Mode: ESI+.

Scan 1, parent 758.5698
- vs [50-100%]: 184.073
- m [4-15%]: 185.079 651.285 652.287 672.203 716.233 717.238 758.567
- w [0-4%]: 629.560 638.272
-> PC 34:2, C42H80NO8P, [M+H]+; phosphatidylcholine by its class-specific fragments. Only the total of carbons and double bonds is known. tR 8.7 min.

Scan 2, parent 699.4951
- vs [50-100%]: 573.489 [C37H65O4+]
- s [15-50%]: 574.493 575.503 [C37H67O4+]
- m [4-15%]: 95.085 [C7H11+] 183.041 [C5H12O5P+] 239.240 261.222 [C18H29O+] 313.273 [C19H37O3+] 576.510 577.519 [C37H69O4+]
-> [M+H]+ of C39H71O8P: CCC=CCC=CCC=CCCCCCCCC(=O)OC(COC(=O)CCCCCCCCCCCCCCC)COP(=O)(O)OCC, or an isomer much like it. Likely class: Glycerophospholipids. tR 9.5 min.
Ranked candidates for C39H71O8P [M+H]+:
  32% CCC=CCC=CCC=CCCCCCCCC(=O)OC(COC(=O)CCCCCCCCCCCCCCC)COP(=O)(O)OCC
  68% other

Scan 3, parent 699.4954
- vs [50-100%]: 573.488 [C37H65O4+]
- s [15-50%]: 313.276 [C19H37O3+] 574.491 575.500
- m [4-15%]: 109.101 [C8H13+] 135.116 [C10H15+] 183.040 [C5H12O5P+] 239.241 261.220 [C18H29O+] 577.522 [C37H69O4+]
-> [M+H]+ of C39H71O8P: CCC=CCC=CCC=CCCCCCCCC(=O)OC(COC(=O)CCCCCCCCCCCCCCC)COP(=O)(O)OCC, or an isomer much like it. Likely class: Glycerophospholipids. tR 8.8 min.
Ranked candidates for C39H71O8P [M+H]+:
  32% CCC=CCC=CCC=CCCCCCCCC(=O)OC(COC(=O)CCCCCCCCCCCCCCC)COP(=O)(O)OCC
  68% other

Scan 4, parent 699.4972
- vs [50-100%]: 573.489 [C37H65O4+]
- s [15-50%]: 574.492 575.502 [C37H67O4+] 577.521 [C37H69O4+]
- m [4-15%]: 183.041 239.236 [C16H31O+] 261.221 [C18H29O+] 313.276 [C19H37O3+] 335.257 [C21H35O3+] 576.508
-> [M+H]+ of C39H71O8P: CCC=CCC=CCC=CCCCCCCCC(=O)OC(COC(=O)CCCCCCCCCCCCCCC)COP(=O)(O)OCC, or an isomer much like it. Likely class: Glycerophospholipids. tR 10.2 min.
Ranked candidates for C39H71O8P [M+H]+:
  32% CCC=CCC=CCC=CCCCCCCCC(=O)OC(COC(=O)CCCCCCCCCCCCCCC)COP(=O)(O)OCC
  68% other

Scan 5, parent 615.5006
- vs [50-100%]: 615.500 [precursor]
- s [15-50%]: 261.221 [C18H29O+] 335.258 [C21H35O3+] 337.274 [C21H37O3+] 597.489 [C39H65O4+ (H2O lost)]
- m [4-15%]: 109.101 [C8H13+] 121.102 [C9H13+] 135.118 [C10H15+] 336.263 598.494
-> Ion formula probably C39H67O5+. tR 9.9 min.

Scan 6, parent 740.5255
- vs [50-100%]: 599.505 [C39H67O4+] 600.509 [C35H71NO4P+]
- m [4-15%]: 263.238 [C18H31O+] 277.181 [C17H25O3+] 306.281 [C20H36NO+] 337.277 597.489 601.513 617.552 [C40H73O4+]
- w [0-4%]: 123.117
-> C41H75NO8P+; most likely C41H74NO8P as [M+H]+. No structure assigned. Likely class: Glycerophospholipids. tR 10.8 min.

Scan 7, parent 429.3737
- vs [50-100%]: 165.091 [C10H13O2+]
- s [15-50%]: 149.096 [C10H13O+] 163.111 [C11H15O+] 166.095 177.090 [C11H13O2+] 191.107 [C12H15O2+] 205.123 [C13H17O2+] 429.374 [precursor]
- m [4-15%]: 151.076 [C9H11O2+] 219.139 [C14H19O2+]
-> The ion is C29H49O2+. Likely class: Prenol lipids. tR 10.6 min.
Ranked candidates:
  12% Cc1c(C)c2c(c(C)c1O)C=CC(C)(CCCC(C)CCCC(C)CCCC(C)C)O2 as [M+H]+
  9% Tocopherylquinone, CC1=C(C)C(=O)C(CCC(C)(O)CCCC(C)CCCC(C)CCCC(C)C)=C(C)C1=O as [M+H-H2O]+
  4% Cc1c(C)c2c(c(C)c1O)CCC(C)(CCCC(C)CCCC(C)CCCC(C)(C)O)O2 as [M+H-H2O]+
  3% 13-hydroxy-alpha-tocopherol, Cc1c(C)c2c(c(C)c1O)CCC(C)(CCCC(C)CCCC(C)CCCC(C)CO)O2 as [M+H-H2O]+
  72% other

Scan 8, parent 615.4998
- vs [50-100%]: 615.499 [precursor]
- s [15-50%]: 261.221 [C18H29O+] 335.259 [C21H35O3+] 337.274 [C21H37O3+] 597.488 [C39H65O4+ (H2O lost)]
- m [4-15%]: 95.087 [C7H11+] 121.101 [C9H13+] 135.118 [C10H15+] 523.452 [C36H59O2+ (C3H8O3 lost)] 598.491
-> Ion formula probably C39H67O5+. tR 10.5 min.

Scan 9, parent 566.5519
- vs [50-100%]: 280.263 [C18H34NO+] 298.274 [C18H36NO2+]
- s [15-50%]: 281.268 299.278 312.327 566.554 [precursor]
- m [4-15%]: 95.086 [C7H11+] 109.103 262.252 [C18H32N+] 313.329
-> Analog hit: Cer 40:2;O2 | [M+H]+ | delta -54.0470 | -C4H6. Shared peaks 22, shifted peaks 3. So [M+H]+ of C36H71NO3. The formula is firmer than the structure. tR 9.0 min.

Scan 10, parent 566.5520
- vs [50-100%]: 280.263 [C18H34NO+] 298.274 [C18H36NO2+]
- s [15-50%]: 281.266 299.277 312.327 566.552 [precursor]
- m [4-15%]: 250.253 [C17H32N+] 262.251 [C18H32N+] 313.328 548.547
-> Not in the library, but it fragments like Cer 40:2;O2 offset by -54.0470 = -C4H6. 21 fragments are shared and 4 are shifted. Ion C36H72NO3+, neutral C36H71NO3. The scaffold is a hypothesis. tR 9.6 min.

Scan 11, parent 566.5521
- vs [50-100%]: 280.263 [C18H34NO+] 298.274 [C18H36NO2+]
- s [15-50%]: 299.277 312.327 [C20H42NO+] 566.550 [precursor]
- m [4-15%]: 250.253 [C17H32N+] 262.254 [C18H32N+] 281.267 282.281 [C18H36NO+] 310.307 [C20H40NO+]
-> C36H72NO3+ fits the precursor and fragments; [M+H]+ of C36H71NO3. Structure not assigned. tR 10.1 min.

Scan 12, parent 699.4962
- vs [50-100%]: 573.489 [C37H65O4+] 574.493
- s [15-50%]: 575.500
- m [4-15%]: 183.042 239.233 261.222 [C18H29O+] 313.274 [C19H37O3+] 576.512 577.522 [C37H69O4+] 601.517 [C39H69O4+ (H3PO4 lost)]
-> [M+H]+ of C39H71O8P: CCC=CCC=CCC=CCCCCCCCC(=O)OC(COC(=O)CCCCCCCCCCCCCCC)COP(=O)(O)OCC, or an isomer much like it. Likely class: Glycerophospholipids. tR 9.0 min.
Ranked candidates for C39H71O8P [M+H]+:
  32% CCC=CCC=CCC=CCCCCCCCC(=O)OC(COC(=O)CCCCCCCCCCCCCCC)COP(=O)(O)OCC
  68% other

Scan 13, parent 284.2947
- vs [50-100%]: 284.295 [precursor]
- s [15-50%]: 266.282 [C18H36N+ (H2O lost)]
- m [4-15%]: 70.067 84.080 [C5H10N+] 238.881 267.290
-> C18H38NO+; most likely C18H37NO as [M+H]+. No structure assigned. tR 9.8 min.

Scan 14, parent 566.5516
- vs [50-100%]: 280.264 [C18H34NO+] 298.273 [C18H36NO2+]
- s [15-50%]: 312.328 [C20H42NO+] 566.553 [precursor]
- m [4-15%]: 95.086 [C7H11+] 250.253 [C17H32N+] 262.250 [C18H32N+] 268.264 [C17H34NO+] 281.267 299.277
-> Level 4: C36H71NO3 | [M+H]+. tR 8.6 min.

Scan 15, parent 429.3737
- vs [50-100%]: 165.091 [C10H13O2+]
- s [15-50%]: 149.097 [C10H13O+] 177.090 [C11H13O2+] 205.123 [C13H17O2+] 429.374 [precursor]
- m [4-15%]: 137.096 [C9H13O+] 163.112 [C11H15O+] 166.094 191.106 [C12H15O2+] 219.139 [C14H19O2+]
-> The ion is C29H49O2+. Likely class: Prenol lipids. tR 10.7 min.
Ranked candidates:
  12% Cc1c(C)c2c(c(C)c1O)C=CC(C)(CCCC(C)CCCC(C)CCCC(C)C)O2 as [M+H]+
  9% Tocopherylquinone, CC1=C(C)C(=O)C(CCC(C)(O)CCCC(C)CCCC(C)CCCC(C)C)=C(C)C1=O as [M+H-H2O]+
  4% Cc1c(C)c2c(c(C)c1O)CCC(C)(CCCC(C)CCCC(C)CCCC(C)(C)O)O2 as [M+H-H2O]+
  3% 13-hydroxy-alpha-tocopherol, Cc1c(C)c2c(c(C)c1O)CCC(C)(CCCC(C)CCCC(C)CCCC(C)CO)O2 as [M+H-H2O]+
  72% other

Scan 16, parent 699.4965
- vs [50-100%]: 262.253 573.490 [C37H65O4+]
- s [15-50%]: 263.256 313.275 [C19H37O3+] 516.478 574.493 575.503 [C37H67O4+] 577.521 [C37H69O4+]
- m [4-15%]: 95.086 [C7H11+] 280.264
-> [M+H]+ of C39H71O8P: CCC=CCC=CCC=CCCCCCCCC(=O)OC(COC(=O)CCCCCCCCCCCCCCC)COP(=O)(O)OCC, or an isomer much like it. tR 10.0 min.
Ranked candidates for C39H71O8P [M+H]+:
  46% CCC=CCC=CCC=CCCCCCCCC(=O)OC(COC(=O)CCCCCCCCCCCCCCC)COP(=O)(O)OCC
  4% CCCCC=CCCCCCCCC(=O)OCC(COP(=O)(O)OCC)OC(=O)CCCCCCCCCC=CCC=CCCCCC
  4% CCCCC=CCC=CCCCCCCCC(=O)OC(COC(=O)CCCCCCCC=CCCCCCCC)COP(=O)(O)OCC
  3% CCC=CCC=CCC=CCCCCCCCC(=O)OCC(COP(=O)(O)OCC)OC(=O)CCCCCCCCCCCCCCC (in silico)
  43% other

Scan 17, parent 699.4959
- vs [50-100%]: 573.489 [C37H65O4+]
- s [15-50%]: 574.493 575.502 [C37H67O4+]
- m [4-15%]: 109.103 183.043 239.237 [C16H31O+] 261.223 [C18H29O+] 313.274 [C19H37O3+] 576.510 577.519 [C37H69O4+]
-> [M+H]+ of C39H71O8P: CCC=CCC=CCC=CCCCCCCCC(=O)OC(COC(=O)CCCCCCCCCCCCCCC)COP(=O)(O)OCC, or an isomer much like it. Likely class: Glycerophospholipids. tR 9.5 min.
Ranked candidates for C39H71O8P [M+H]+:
  32% CCC=CCC=CCC=CCCCCCCCC(=O)OC(COC(=O)CCCCCCCCCCCCCCC)COP(=O)(O)OCC
  68% other

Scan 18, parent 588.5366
- vs [50-100%]: 121.065 [C8H9O+] 570.526 [C38H68NO2+ (H2O lost)]
- s [15-50%]: 138.091 [C8H12NO+] 571.529
- m [4-15%]: 122.068 139.095 313.274 [C19H37O3+] 337.274 [C21H37O3+] 558.018 572.531
-> C38H70NO3+; most likely C38H69NO3 as [M+H]+. No structure assigned. tR 10.6 min.

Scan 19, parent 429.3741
- vs [50-100%]: 165.091 [C10H13O2+]
- s [15-50%]: 163.113 [C11H15O+] 177.091 [C11H13O2+] 191.107 [C12H15O2+] 205.123 [C13H17O2+] 429.371 [precursor]
- m [4-15%]: 149.095 [C10H13O+] 166.095 219.137 [C14H19O2+] 233.152 [C15H21O2+]
-> The ion is C29H49O2+. Likely class: Prenol lipids. tR 10.7 min.
Ranked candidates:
  12% Cc1c(C)c2c(c(C)c1O)C=CC(C)(CCCC(C)CCCC(C)CCCC(C)C)O2 as [M+H]+
  9% Tocopherylquinone, CC1=C(C)C(=O)C(CCC(C)(O)CCCC(C)CCCC(C)CCCC(C)C)=C(C)C1=O as [M+H-H2O]+
  4% Cc1c(C)c2c(c(C)c1O)CCC(C)(CCCC(C)CCCC(C)CCCC(C)(C)O)O2 as [M+H-H2O]+
  3% 13-hydroxy-alpha-tocopherol, Cc1c(C)c2c(c(C)c1O)CCC(C)(CCCC(C)CCCC(C)CCCC(C)CO)O2 as [M+H-H2O]+
  72% other

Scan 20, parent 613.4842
- vs [50-100%]: 613.484 [precursor]
- s [15-50%]: 261.221 [C18H29O+] 335.258 [C21H35O3+] 595.472 [C39H63O4+ (H2O lost)]
- m [4-15%]: 121.101 [C9H13+] 135.117 [C10H15+] 149.132 [C11H17+] 259.205 [C18H27O+] 336.262 337.272 [C21H37O3+]
-> C39H65O5+; most likely C39H64O5 as [M+H]+. No structure assigned. Likely class: Glycerolipids. tR 9.6 min.

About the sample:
Source given for the study: food metagenome
Mass spectrometer: maXis
Study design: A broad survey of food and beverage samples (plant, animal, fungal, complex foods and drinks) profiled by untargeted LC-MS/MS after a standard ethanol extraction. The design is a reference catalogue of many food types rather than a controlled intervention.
Food category: food_source_plant
Extract: ethanol-water (19:1)
Material: Green_garlic_tops
Setting: solid material, frozen
Method: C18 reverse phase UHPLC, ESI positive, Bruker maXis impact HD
Study: GFOP - Food - Beverage - Data set 1
Tags: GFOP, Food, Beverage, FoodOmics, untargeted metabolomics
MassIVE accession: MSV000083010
